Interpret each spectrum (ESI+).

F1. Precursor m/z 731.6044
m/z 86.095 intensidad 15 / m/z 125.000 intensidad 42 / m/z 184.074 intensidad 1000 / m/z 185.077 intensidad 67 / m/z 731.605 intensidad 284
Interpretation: Ion formula C41H84N2O6P+; adduct and structure open. Eluted at 9.3 min.
Peak formulas, by exact mass: m/z 731.605 C41H84N2O6P+ precursor; m/z 184.074 C5H15NO4P+; m/z 125.000 C2H6O4P+

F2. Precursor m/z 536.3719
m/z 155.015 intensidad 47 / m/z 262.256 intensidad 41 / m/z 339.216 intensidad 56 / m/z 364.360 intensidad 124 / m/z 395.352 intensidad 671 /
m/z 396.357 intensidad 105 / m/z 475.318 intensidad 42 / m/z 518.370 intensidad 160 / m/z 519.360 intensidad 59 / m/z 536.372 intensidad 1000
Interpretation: Ion formula C27H55NO7P+; adduct and structure open. Eluted at 9.9 min.
Peak formulas, by exact mass: m/z 536.372 C27H55NO7P+ precursor; m/z 395.352 C25H47O3+; m/z 364.360 C24H46NO+

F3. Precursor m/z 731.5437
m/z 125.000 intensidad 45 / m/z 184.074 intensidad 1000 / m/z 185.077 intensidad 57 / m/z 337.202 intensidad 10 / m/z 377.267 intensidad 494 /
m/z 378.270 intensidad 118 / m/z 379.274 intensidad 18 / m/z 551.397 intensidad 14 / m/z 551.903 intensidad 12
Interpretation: Not annotated. Eluted at 9.6 min.

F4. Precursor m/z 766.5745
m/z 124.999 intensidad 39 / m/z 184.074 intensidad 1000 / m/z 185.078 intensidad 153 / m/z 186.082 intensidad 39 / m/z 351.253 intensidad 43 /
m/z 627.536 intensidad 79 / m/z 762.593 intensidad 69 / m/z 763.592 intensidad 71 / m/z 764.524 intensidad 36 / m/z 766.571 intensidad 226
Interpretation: Lipid: PC O-36:5 (C44H80NO7P, [M+H]+). Eluted at 9.3 min.
Peak formulas, by exact mass: m/z 766.571 C44H81NO7P+ precursor; m/z 627.536 C41H71O4+; m/z 351.253 C21H35O4+; m/z 184.074 C5H15NO4P+

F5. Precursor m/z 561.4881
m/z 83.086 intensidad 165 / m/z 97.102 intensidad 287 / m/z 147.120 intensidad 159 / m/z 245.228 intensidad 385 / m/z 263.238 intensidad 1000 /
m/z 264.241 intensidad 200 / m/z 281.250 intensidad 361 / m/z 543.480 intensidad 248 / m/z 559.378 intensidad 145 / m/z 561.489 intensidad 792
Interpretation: Ion formula C36H65O4+; adduct and structure open. Eluted at 10.2 min.
Peak formulas, by exact mass: m/z 561.489 C36H65O4+ precursor; m/z 543.480 C36H63O3+; m/z 281.250 C18H33O2+; m/z 263.238 C18H31O+; m/z 245.228 C18H29+; m/z 97.102 C7H13+; m/z 83.086 C6H11+

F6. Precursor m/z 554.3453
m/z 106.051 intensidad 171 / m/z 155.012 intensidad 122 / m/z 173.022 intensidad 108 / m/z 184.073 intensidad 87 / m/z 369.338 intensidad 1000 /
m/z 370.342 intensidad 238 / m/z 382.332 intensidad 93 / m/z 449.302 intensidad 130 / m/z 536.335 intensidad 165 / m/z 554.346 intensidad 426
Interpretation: [M+H]+ of LPS 20:0, C26H52NO9P. Eluted at 9.8 min.
Peak formulas, by exact mass: m/z 554.346 C26H53NO9P+ precursor; m/z 536.335 C26H51NO8P+; m/z 382.332 C23H44NO3+; m/z 369.338 C23H45O3+; m/z 173.022 C3H10O6P+; m/z 106.051 C3H8NO3+

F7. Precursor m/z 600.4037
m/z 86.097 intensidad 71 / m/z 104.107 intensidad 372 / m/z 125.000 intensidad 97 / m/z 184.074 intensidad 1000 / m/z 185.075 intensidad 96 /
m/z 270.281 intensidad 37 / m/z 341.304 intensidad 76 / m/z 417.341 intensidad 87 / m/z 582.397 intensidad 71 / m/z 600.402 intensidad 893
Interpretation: Lipid: LPC 24:4 (C32H58NO7P, [M+H]+). The chain is known only by its carbons and double bonds. Eluted at 9.2 min.
Peak formulas, by exact mass: m/z 600.402 C32H59NO7P+ precursor; m/z 582.397 C32H57NO6P+; m/z 184.074 C5H15NO4P+; m/z 125.000 C2H6O4P+; m/z 104.107 C5H14NO+; m/z 86.097 C5H12N+

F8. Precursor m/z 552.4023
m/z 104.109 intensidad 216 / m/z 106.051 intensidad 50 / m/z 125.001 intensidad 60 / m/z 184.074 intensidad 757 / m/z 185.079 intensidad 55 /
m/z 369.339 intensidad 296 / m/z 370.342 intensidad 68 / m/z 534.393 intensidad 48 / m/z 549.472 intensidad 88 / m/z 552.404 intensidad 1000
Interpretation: Level 3: LPC 20:0 | C28H58NO7P | [M+H]+. Eluted at 9.9 min.
Peak formulas, by exact mass: m/z 552.404 C28H59NO7P+ precursor; m/z 534.393 C28H57NO6P+; m/z 369.339 C23H45O3+; m/z 184.074 C5H15NO4P+; m/z 125.001 C2H6O4P+; m/z 106.051 C3H8NO3+

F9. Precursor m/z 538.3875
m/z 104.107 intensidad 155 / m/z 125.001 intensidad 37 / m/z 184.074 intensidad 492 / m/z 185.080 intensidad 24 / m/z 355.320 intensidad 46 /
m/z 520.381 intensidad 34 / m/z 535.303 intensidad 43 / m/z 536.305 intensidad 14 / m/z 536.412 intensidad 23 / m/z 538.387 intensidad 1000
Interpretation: Lipid: LPC 19:0 (C27H56NO7P, [M+H]+). Branching and the place of the chain on the backbone are not determined. Eluted at 9.5 min.
Peak formulas, by exact mass: m/z 538.387 C27H57NO7P+ precursor; m/z 184.074 C5H15NO4P+; m/z 125.001 C2H6O4P+; m/z 104.107 C5H14NO+

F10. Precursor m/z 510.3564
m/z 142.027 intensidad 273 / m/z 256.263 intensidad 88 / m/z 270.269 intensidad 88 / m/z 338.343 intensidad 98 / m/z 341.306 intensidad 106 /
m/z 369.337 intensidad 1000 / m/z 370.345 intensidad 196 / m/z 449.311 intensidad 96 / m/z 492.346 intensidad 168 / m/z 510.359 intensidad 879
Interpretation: Level 3: LPE 20:0 | C25H52NO7P | [M+H]+. Eluted at 9.8 min.
Peak formulas, by exact mass: m/z 510.359 C25H53NO7P+ precursor; m/z 492.346 C25H51NO6P+; m/z 369.337 C23H45O3+; m/z 341.306 C21H41O3+; m/z 338.343 C22H44NO+; m/z 142.027 C2H9NO4P+

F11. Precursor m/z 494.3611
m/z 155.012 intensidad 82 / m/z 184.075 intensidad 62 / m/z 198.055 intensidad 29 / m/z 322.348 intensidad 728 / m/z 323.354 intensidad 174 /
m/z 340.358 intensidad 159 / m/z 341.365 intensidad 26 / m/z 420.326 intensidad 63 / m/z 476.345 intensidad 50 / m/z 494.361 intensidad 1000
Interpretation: Lipid LPE O-20:1 (C25H52NO6P, [M+H]+), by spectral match. Eluted at 10.0 min.
Peak formulas, by exact mass: m/z 494.361 C25H53NO6P+ precursor; m/z 420.326 C22H47NO4P+; m/z 340.358 C22H46NO+; m/z 322.348 C22H44N+; m/z 155.012 C3H8O5P+

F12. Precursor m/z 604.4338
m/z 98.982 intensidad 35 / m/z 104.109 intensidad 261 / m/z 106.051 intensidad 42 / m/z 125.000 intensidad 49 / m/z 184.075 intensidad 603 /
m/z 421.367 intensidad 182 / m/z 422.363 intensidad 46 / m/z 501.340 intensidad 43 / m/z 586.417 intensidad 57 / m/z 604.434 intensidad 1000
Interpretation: lysophosphatidylcholine; LPC 24:2; C32H62NO7P; [M+H]+. The chain is known only by its carbons and double bonds. Eluted at 10.3 min.
Peak formulas, by exact mass: m/z 604.434 C32H63NO7P+ precursor; m/z 422.363 C26H48NO3+; m/z 184.075 C5H15NO4P+; m/z 125.000 C2H6O4P+; m/z 106.051 C3H8NO3+

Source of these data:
Sample origin: Mus musculus
Mass spectrometer: Bruker impact HD (Q-TOF)
Material: colon
Time: embryonic day 17.5
Title: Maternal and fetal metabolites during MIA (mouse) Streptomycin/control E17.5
